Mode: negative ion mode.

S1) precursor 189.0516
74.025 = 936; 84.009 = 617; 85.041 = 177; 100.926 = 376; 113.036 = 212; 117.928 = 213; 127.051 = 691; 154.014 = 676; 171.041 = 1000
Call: Composition C6H9N2O5-; not identified further. Class: Carboxylic acids and derivatives. RT 9.5 min. CE 57.
Peaks: 74.025 C2H4NO2-; 84.009 C3H2NO2-; 85.041 C3H5N2O-; 113.036 C4H5N2O2-; 127.051 C5H7N2O2-; 154.014 C6H4NO4-; 171.041 C6H7N2O4-

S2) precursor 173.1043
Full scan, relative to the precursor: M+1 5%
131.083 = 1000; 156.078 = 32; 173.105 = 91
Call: C6H14N4O2, seen as [M-H]-; assigned to Arginine, NC(N)=NCCCC(N)C(=O)O. Class: Carboxylic acids and derivatives. RT 9.5 min. CE 57.
Peaks: 131.083 C5H11N2O2-; 173.105 precursor
Possible structures for C6H14N4O2 [M-H]- (probability): Arginine, NC(N)=NCCCC(N)C(=O)O, p=0.92; none of these, p=0.08

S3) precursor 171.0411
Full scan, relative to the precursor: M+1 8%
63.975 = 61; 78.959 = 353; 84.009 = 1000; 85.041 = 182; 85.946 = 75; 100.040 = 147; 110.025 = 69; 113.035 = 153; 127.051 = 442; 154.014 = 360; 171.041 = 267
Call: Composition C6H7N2O4-; not identified further. Class: Carboxylic acids and derivatives. RT 9.5 min. CE 57.
Peaks: 84.009 C3H2NO2-; 85.041 C3H5N2O-; 100.040 C4H6NO2-; 110.025 C5H4NO2-; 113.035 C4H5N2O2-; 127.051 C5H7N2O2-; 154.014 C6H4NO4-; 171.041 precursor

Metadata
Sample origin: Homo sapiens; Rickettsia parkeri
Mass spectrometer: Thermo Q Exactive HF hybrid Orbitrap
Study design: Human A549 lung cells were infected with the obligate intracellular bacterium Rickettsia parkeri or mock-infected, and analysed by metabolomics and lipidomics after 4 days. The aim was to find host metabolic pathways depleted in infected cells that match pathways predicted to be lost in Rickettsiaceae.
Strain: A549
Treatment: Rickettsia parkeri infection
Material: A549 cells
Time: 4 days
Sample: genotype: Rickettsia parkeri & human
Project: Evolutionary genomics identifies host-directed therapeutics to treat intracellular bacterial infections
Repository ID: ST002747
